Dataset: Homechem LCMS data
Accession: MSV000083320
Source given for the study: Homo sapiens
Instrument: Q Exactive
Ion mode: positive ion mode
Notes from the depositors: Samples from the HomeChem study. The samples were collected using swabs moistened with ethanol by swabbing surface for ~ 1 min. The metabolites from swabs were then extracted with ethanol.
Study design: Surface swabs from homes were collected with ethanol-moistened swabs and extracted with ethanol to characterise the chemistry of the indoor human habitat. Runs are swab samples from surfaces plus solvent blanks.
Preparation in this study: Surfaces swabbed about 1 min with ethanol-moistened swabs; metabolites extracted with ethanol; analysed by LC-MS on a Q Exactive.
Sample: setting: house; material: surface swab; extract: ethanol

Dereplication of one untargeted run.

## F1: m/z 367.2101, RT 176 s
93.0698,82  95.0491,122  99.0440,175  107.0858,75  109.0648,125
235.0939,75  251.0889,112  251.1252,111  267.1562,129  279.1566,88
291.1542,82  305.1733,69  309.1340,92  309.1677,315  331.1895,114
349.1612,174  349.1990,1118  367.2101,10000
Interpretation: Likely formula C18H32O6 ([M+Na]+, ion C18H32NaO6+). Estimated probability 0.91.
Assigned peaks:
- 367.2101: C18H32NaO6+ (precursor)
- 349.1990: C18H30NaO5+
- 309.1677: C15H26NaO5+
- 305.1733: C16H26NaO4+
- 279.1566: C14H24NaO4+
- 267.1562: C13H24NaO4+
- 251.1252: C12H20NaO4+
- 251.0889: C11H16NaO5+
- 235.0939: C11H16NaO4+
- 109.0648: C7H9O+
- 107.0858: C8H11+
- 99.0440: C5H7O2+
- 95.0491: C6H7O+
- 93.0698: C7H9+

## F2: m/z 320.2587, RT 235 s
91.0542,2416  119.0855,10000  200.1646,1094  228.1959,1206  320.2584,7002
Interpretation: Likely formula C20H33NO2 ([M+H]+, ion C20H34NO2+). Estimated probability 0.71.
Assigned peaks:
- 320.2584: C20H34NO2+ (precursor)
- 228.1959: C13H26NO2+
- 200.1646: C11H22NO2+
- 119.0855: C9H11+
- 91.0542: C7H7+

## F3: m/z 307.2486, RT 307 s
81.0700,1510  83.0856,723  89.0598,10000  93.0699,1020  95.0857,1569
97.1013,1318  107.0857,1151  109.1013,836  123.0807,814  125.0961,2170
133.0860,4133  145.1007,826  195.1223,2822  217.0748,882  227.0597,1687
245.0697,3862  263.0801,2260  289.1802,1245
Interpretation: Likely formula C16H34O5 ([M+H]+, ion C16H35O5+). Estimated probability 0.94.
Assigned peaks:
- 195.1223: C8H19O5+
- 145.1007: C11H13+
- 133.0860: C6H13O3+
- 125.0961: C8H13O+
- 123.0807: C8H11O+
- 109.1013: C8H13+
- 107.0857: C8H11+
- 97.1013: C7H13+
- 95.0857: C7H11+
- 93.0699: C7H9+
- 89.0598: C4H9O2+
- 83.0856: C6H11+
- 81.0700: C6H9+
Ranked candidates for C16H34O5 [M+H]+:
- CCCCCCCCOCCOCCOCCOCCO, p=0.34
- something else, p=0.66

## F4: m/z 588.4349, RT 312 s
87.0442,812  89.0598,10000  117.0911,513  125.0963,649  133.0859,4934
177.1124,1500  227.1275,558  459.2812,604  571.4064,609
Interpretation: Likely formula C28H58O11 ([M+NH4]+, ion C28H62NO11+). Likely class: Organooxygen compounds. Estimated probability 0.97.
Assigned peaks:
- 571.4064: C28H59O11+
- 459.2812: C20H43O11+
- 227.1275: C12H19O4+
- 177.1124: C8H17O4+
- 133.0859: C6H13O3+
- 125.0963: C8H13O+
- 117.0911: C6H13O2+
- 89.0598: C4H9O2+
- 87.0442: C4H7O2+
Ranked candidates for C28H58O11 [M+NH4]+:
- CCCCCCCCOCCOCCOCCOCCOCCOCCOCCOCCOCCOCCO, p=0.44
- something else, p=0.56

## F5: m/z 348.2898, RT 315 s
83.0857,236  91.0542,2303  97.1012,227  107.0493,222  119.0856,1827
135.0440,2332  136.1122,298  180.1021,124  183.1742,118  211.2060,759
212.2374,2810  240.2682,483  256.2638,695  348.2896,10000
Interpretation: The ion is C22H38NO2+. Estimated probability 1.00.
Assigned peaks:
- 348.2896: C22H38NO2+ (precursor)
- 256.2638: C16H34NO+
- 240.2682: C16H34N+
- 212.2374: C14H30N+
- 211.2060: C14H27O+
- 183.1742: C12H23O+
- 180.1021: C10H14NO2+
- 136.1122: C9H14N+
- 135.0440: C8H7O2+
- 119.0856: C9H11+
- 107.0493: C7H7O+
- 97.1012: C7H13+
- 91.0542: C7H7+
- 83.0857: C6H11+
Ranked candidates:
- CCCCCCCCCCCC[N+](C)(C)C(C(=O)O)c1ccccc1 as [M]+ (in silico), p=0.09
- (4-carboxyphenyl)methyl-dodecyl-dimethylazanium, CCCCCCCCCCCC[N+](C)(C)Cc1ccc(C(=O)[O-])cc1 as [M]+, p=0.04
- something else, p=0.87

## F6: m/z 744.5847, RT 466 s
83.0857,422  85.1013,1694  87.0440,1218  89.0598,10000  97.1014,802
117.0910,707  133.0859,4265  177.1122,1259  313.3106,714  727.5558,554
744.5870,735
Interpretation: Likely formula C38H78O12 ([M+NH4]+, ion C38H82NO12+). Likely class: Organooxygen compounds. Estimated probability 0.96.
Assigned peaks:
- 744.5870: C38H82NO12+ (precursor)
- 727.5558: C38H79O12+
- 313.3106: C20H41O2+
- 177.1122: C8H17O4+
- 133.0859: C6H13O3+
- 117.0910: C6H13O2+
- 97.1014: C7H13+
- 89.0598: C4H9O2+
- 87.0440: C4H7O2+
- 85.1013: C6H13+
- 83.0857: C6H11+
Ranked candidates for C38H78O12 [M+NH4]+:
- CCCCCCCCCCCCCCCCOCCOCCOCCOCCOCCOCCOCCOCCOCCOCCOCCO, p=0.44
- something else, p=0.56

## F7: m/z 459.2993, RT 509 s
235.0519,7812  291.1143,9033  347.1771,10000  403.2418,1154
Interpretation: No annotation.

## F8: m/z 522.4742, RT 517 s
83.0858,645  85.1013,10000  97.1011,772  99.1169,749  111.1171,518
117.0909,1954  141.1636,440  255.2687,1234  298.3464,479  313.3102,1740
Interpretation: Likely formula C29H60O6 ([M+NH4]+, ion C29H64NO6+). Likely class: Organooxygen compounds. Estimated probability 0.94.
Assigned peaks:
- 298.3464: C20H44N+
- 255.2687: C17H35O+
- 141.1636: C10H21+
- 117.0909: C6H13O2+
- 111.1171: C8H15+
- 99.1169: C7H15+
- 97.1011: C7H13+
- 85.1013: C6H13+
- 83.0858: C6H11+
Ranked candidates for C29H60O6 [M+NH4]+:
- CCCCCCCCCCCCCCOCC(C)OCC(C)OCC(C)OCC(C)OCC(C)O (in silico), p=0.21
- something else, p=0.79
